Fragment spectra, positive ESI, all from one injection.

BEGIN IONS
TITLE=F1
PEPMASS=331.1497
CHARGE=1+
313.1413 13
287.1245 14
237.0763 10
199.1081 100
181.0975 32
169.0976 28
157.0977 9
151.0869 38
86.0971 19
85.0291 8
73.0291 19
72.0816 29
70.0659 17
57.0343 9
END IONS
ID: Likely formula C14H22N2O7 ([M+H]+, ion C14H23N2O7+). Retention time: 5.9 min.
Fragment ions: 313.1413 C14H21N2O6+ (H2O lost) | 287.1245 C12H19N2O6+ (C2H4O lost) | 237.0763 C12H13O5+ (C2H10N2O2 lost) | 199.1081 C9H15N2O3+ | 181.0975 C9H13N2O2+ | 169.0976 C8H13N2O2+ | 157.0977 C7H13N2O2+ | 151.0869 C8H11N2O+ | 86.0971 C5H12N+ | 85.0291 C4H5O2+ | 73.0291 C3H5O2+ | 72.0816 C4H10N+ | 70.0659 C4H8N+ | 57.0343 C3H5O+

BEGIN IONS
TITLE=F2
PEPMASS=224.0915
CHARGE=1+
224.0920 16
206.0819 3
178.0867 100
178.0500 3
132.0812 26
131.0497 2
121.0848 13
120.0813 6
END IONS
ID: Composition C11H14NO4+; not identified further. Likely class: Carboxylic acids and derivatives. Retention time: 6.0 min.
Fragment ions: 224.0920 precursor | 178.0867 C10H12NO2+ (CH2O2 lost) | 132.0812 C9H10N+ (C2H4O4 lost) | 120.0813 C8H10N+

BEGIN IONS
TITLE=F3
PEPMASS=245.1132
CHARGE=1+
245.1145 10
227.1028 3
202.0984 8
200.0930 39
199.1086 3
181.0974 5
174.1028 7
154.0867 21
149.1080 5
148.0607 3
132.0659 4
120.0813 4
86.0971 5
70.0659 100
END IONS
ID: Composition C10H17N2O5+; not identified further. Likely class: Carboxylic acids and derivatives. Retention time: 6.0 min.
Fragment ions: 245.1145 precursor | 200.0930 C9H14NO4+ (CH3NO lost) | 181.0974 C9H13N2O2+ (CH2O2 + H2O lost) | 154.0867 C8H12NO2+ (C2H5NO3 lost) | 149.1080 C9H13N2+ (CH4O5 lost) | 132.0659 C5H10NO3+ | 120.0813 C8H10N+ | 86.0971 C5H12N+ | 70.0659 C4H8N+

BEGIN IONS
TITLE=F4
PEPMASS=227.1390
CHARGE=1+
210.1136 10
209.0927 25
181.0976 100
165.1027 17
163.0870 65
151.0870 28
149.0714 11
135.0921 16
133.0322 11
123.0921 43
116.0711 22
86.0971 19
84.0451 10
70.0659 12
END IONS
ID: Composition C11H19N2O3+; not identified further. Retention time: 6.1 min.
Fragment ions: 210.1136 C11H16NO3+ (NH3 lost) | 181.0976 C9H13N2O2+ (C2H6O lost) | 165.1027 C9H13N2O+ (C2H6O2 lost) | 163.0870 C9H11N2O+ (C2H8O2 lost) | 151.0870 C8H11N2O+ (C3H8O2 lost) | 149.0714 C8H9N2O+ (C3H10O2 lost) | 135.0921 C8H11N2+ (C3H8O3 lost) | 123.0921 C7H11N2+ | 116.0711 C5H10NO2+ | 86.0971 C5H12N+ | 84.0451 C4H6NO+ | 70.0659 C4H8N+

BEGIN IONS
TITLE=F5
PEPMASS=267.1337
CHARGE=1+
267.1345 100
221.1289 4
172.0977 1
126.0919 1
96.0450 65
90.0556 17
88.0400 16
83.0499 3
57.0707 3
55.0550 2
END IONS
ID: Composition C13H19N2O4+; not identified further. Likely class: Carboxylic acids and derivatives. Retention time: 6.0 min.
Fragment ions: 267.1345 precursor | 221.1289 C12H17N2O2+ (CH2O2 lost) | 96.0450 C5H6NO+ | 90.0556 C3H8NO2+ | 88.0400 C3H6NO2+ | 83.0499 C5H7O+ | 57.0707 C4H9+

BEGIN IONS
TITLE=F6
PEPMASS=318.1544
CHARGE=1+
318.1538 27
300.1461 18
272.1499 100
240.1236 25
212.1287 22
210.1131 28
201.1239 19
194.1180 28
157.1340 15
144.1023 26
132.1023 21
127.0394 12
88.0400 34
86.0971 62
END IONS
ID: Likely formula C14H23NO7 ([M+H]+, ion C14H24NO7+). Likely class: Carboxylic acids and derivatives. Retention time: 6.0 min.
Fragment ions: 318.1538 precursor | 300.1461 C14H22NO6+ (H2O lost) | 272.1499 C13H22NO5+ (CH2O2 lost) | 240.1236 C12H18NO4+ (C2H6O3 lost) | 212.1287 C11H18NO3+ | 210.1131 C11H16NO3+ | 194.1180 C11H16NO2+ | 144.1023 C7H14NO2+ | 132.1023 C6H14NO2+ | 127.0394 C6H7O3+ | 88.0400 C3H6NO2+ | 86.0971 C5H12N+

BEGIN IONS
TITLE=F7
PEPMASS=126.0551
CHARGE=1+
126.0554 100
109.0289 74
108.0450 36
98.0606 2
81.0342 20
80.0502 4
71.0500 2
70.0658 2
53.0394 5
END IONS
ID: Composition C6H8NO2+; not identified further. Retention time: 6.1 min.
Fragment ions: 126.0554 precursor | 109.0289 C6H5O2+ (NH3 lost) | 108.0450 C6H6NO+ (H2O lost) | 81.0342 C5H5O+ (CH3NO lost) | 80.0502 C5H6N+ (CH2O2 lost) | 53.0394 C4H5+ (C2H3NO2 lost)

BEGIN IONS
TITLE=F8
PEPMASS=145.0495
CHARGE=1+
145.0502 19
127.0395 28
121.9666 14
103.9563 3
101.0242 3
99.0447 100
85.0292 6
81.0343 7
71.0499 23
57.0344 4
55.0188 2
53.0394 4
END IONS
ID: Composition C6H9O4+; not identified further. Retention time: 6.2 min.
Fragment ions: 145.0502 precursor | 127.0395 C6H7O3+ (H2O lost) | 99.0447 C5H7O2+ (CH2O2 lost) | 85.0292 C4H5O2+ (C2H4O2 lost) | 81.0343 C5H5O+ (CH2O2 + H2O lost) | 71.0499 C4H7O+ (C2H2O3 lost) | 57.0344 C3H5O+ (C3H4O3 lost) | 53.0394 C4H5+ (C2H4O4 lost)

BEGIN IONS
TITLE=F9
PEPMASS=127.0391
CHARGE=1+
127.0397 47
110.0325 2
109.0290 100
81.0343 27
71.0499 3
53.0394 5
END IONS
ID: Composition C6H7O3+; not identified further. Retention time: 6.2 min.
Fragment ions: 127.0397 precursor | 109.0290 C6H5O2+ (H2O lost) | 81.0343 C5H5O+ (CH2O2 lost) | 53.0394 C4H5+ (C2H2O3 lost)

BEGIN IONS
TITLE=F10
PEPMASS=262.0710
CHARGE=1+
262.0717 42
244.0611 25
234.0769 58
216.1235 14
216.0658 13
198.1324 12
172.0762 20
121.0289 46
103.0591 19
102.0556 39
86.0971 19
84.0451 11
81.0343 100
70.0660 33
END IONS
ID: Composition C13H12NO5+; not identified further. Retention time: 6.2 min.
Fragment ions: 262.0717 precursor | 244.0611 C13H10NO4+ (H2O lost) | 234.0769 C12H12NO4+ (CO lost) | 216.0658 C12H10NO3+ (CH2O2 lost) | 172.0762 C11H10NO+ (C2H2O4 lost) | 121.0289 C7H5O2+ | 84.0451 C4H6NO+ | 81.0343 C5H5O+

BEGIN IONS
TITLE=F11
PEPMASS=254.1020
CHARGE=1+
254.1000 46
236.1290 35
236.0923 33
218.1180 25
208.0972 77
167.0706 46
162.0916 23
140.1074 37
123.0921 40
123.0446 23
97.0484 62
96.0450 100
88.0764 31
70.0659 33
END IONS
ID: Likely formula C12H15NO5 ([M+H]+, ion C12H16NO5+). Retention time: 5.9 min.
Fragment ions: 236.0923 C12H14NO4+ (H2O lost) | 208.0972 C11H14NO3+ (CH2O2 lost) | 167.0706 C9H11O3+ (C3H5NO2 lost) | 162.0916 C10H12NO+ (C2H4O4 lost) | 140.1074 C8H14NO+ | 123.0446 C7H7O2+ | 96.0450 C5H6NO+ | 88.0764 C4H10NO+ | 70.0659 C4H8N+

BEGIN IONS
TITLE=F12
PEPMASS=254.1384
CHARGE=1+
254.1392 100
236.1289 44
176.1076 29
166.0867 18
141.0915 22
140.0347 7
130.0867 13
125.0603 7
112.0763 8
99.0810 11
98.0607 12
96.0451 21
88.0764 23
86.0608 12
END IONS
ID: Likely formula C13H19NO4 ([M+H]+, ion C13H20NO4+). Retention time: 6.1 min.
Fragment ions: 254.1392 precursor | 236.1289 C13H18NO3+ (H2O lost) | 176.1076 C11H14NO+ (C2H6O3 lost) | 166.0867 C9H12NO2+ (C4H8O2 lost) | 141.0915 C8H13O2+ | 140.0347 C6H6NO3+ | 130.0867 C6H12NO2+ | 125.0603 C7H9O2+ | 112.0763 C6H10NO+ | 99.0810 C6H11O+ | 98.0607 C5H8NO+ | 96.0451 C5H6NO+ | 88.0764 C4H10NO+ | 86.0608 C4H8NO+

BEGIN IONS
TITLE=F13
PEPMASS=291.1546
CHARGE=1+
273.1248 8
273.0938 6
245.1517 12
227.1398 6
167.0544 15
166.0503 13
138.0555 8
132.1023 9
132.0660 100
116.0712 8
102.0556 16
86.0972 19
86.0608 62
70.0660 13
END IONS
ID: Likely formula C12H22N2O6 ([M+H]+, ion C12H23N2O6+). Likely class: Carboxylic acids and derivatives. Retention time: 6.2 min.
Fragment ions: 227.1398 C11H19N2O3+ (CH2O2 + H2O lost) | 138.0555 C7H8NO2+ | 132.1023 C6H14NO2+ | 132.0660 C5H10NO3+ | 116.0712 C5H10NO2+ | 102.0556 C4H8NO2+ | 86.0972 C5H12N+ | 86.0608 C4H8NO+ | 70.0660 C4H8N+

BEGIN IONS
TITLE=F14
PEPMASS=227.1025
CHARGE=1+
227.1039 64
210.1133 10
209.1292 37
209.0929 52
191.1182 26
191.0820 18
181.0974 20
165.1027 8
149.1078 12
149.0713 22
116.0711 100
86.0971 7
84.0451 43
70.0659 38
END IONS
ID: Composition C10H15N2O4+; not identified further. Likely class: Carboxylic acids and derivatives. Retention time: 6.0 min.
Fragment ions: 227.1039 precursor | 209.0929 C10H13N2O3+ (H2O lost) | 191.0820 C10H11N2O2+ (2 H2O lost) | 181.0974 C9H13N2O2+ (CH2O2 lost) | 165.1027 C9H13N2O+ (CH2O3 lost) | 149.1078 C9H13N2+ (CH2O4 lost) | 149.0713 C8H9N2O+ (C2H6O3 lost) | 116.0711 C5H10NO2+ | 86.0971 C5H12N+ | 84.0451 C4H6NO+ | 70.0659 C4H8N+

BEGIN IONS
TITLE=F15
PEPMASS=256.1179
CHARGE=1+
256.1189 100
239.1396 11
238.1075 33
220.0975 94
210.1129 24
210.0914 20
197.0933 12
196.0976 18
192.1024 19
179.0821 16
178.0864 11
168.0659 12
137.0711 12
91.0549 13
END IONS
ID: Composition C12H18NO5+; not identified further. Retention time: 6.0 min.
Fragment ions: 256.1189 precursor | 238.1075 C12H16NO4+ (H2O lost) | 220.0975 C12H14NO3+ (2 H2O lost) | 210.1129 C11H16NO3+ (CH2O2 lost) | 196.0976 C10H14NO3+ (C2H4O2 lost) | 192.1024 C11H14NO2+ (CH2O2 + H2O lost) | 178.0864 C10H12NO2+ (C2H6O3 lost) | 168.0659 C8H10NO3+ (C4H8O2 lost) | 91.0549 C7H7+

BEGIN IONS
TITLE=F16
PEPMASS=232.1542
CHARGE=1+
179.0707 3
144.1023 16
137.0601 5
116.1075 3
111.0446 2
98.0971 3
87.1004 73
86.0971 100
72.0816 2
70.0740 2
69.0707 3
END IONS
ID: Composition C11H22NO4+; not identified further. Likely class: Carboxylic acids and derivatives. Retention time: 6.1 min.
Fragment ions: 144.1023 C7H14NO2+ (C4H8O2 lost) | 137.0601 C8H9O2+ (C3H13NO2 lost) | 86.0971 C5H12N+

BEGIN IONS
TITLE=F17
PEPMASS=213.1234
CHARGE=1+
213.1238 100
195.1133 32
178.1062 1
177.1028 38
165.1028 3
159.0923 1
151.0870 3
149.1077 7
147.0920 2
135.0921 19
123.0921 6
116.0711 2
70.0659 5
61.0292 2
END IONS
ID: Composition C10H17N2O3+; not identified further. Likely class: Diazines. Retention time: 6.2 min.
Fragment ions: 213.1238 precursor | 195.1133 C10H15N2O2+ (H2O lost) | 177.1028 C10H13N2O+ (2 H2O lost) | 165.1028 C9H13N2O+ (CH4O2 lost) | 151.0870 C8H11N2O+ (C2H6O2 lost) | 149.1077 C9H13N2+ (CH2O2 + H2O lost) | 147.0920 C9H11N2+ (CH6O3 lost) | 135.0921 C8H11N2+ (C2H6O3 lost) | 123.0921 C7H11N2+ (C3H6O3 lost) | 116.0711 C5H10NO2+ (C5H7NO lost) | 70.0659 C4H8N+ | 61.0292 C2H5O2+

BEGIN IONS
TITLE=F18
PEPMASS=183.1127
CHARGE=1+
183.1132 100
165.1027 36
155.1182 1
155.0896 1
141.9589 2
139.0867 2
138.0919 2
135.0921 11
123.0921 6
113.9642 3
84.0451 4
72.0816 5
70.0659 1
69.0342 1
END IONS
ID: Composition C9H15N2O2+; not identified further. Retention time: 6.1 min.
Fragment ions: 183.1132 precursor | 165.1027 C9H13N2O+ (H2O lost) | 139.0867 C7H11N2O+ (C2H4O lost) | 138.0919 C8H12NO+ (CH3NO lost) | 135.0921 C8H11N2+ (CH4O2 lost) | 123.0921 C7H11N2+ (C2H4O2 lost) | 84.0451 C4H6NO+ (C5H9NO lost) | 72.0816 C4H10N+

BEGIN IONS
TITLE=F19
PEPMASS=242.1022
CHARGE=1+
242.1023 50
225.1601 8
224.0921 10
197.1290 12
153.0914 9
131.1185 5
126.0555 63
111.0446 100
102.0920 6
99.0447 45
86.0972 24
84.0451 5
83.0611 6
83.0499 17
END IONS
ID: Composition C11H16NO5+; not identified further. Likely class: Carboxylic acids and derivatives. Retention time: 6.2 min.
Fragment ions: 242.1023 precursor | 224.0921 C11H14NO4+ (H2O lost) | 153.0914 C9H13O2+ (C2H3NO3 lost) | 126.0555 C6H8NO2+ | 111.0446 C6H7O2+ | 102.0920 C5H12NO+ | 99.0447 C5H7O2+ | 86.0972 C5H12N+ | 84.0451 C4H6NO+ | 83.0499 C5H7O+

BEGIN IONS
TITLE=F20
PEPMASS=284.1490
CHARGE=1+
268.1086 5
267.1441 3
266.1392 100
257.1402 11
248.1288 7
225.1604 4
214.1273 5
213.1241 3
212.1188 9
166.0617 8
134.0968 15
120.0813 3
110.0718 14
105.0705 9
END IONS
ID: Likely formula C14H21NO5 ([M+H]+, ion C14H22NO5+). Retention time: 6.1 min.
Fragment ions: 266.1392 C14H20NO4+ (H2O lost) | 257.1402 C13H21O5+ (HCN lost) | 248.1288 C14H18NO3+ (2 H2O lost) | 134.0968 C9H12N+ | 105.0705 C8H9+

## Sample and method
Source given for the study: cereal vinegar sediment (food)
Acquired on: Q Exactive HF-X
Material: cereal vinegar sediment
Extract: 80% methanol
Method: positive mode, HSS T3, Q Exactive HF-X
Title: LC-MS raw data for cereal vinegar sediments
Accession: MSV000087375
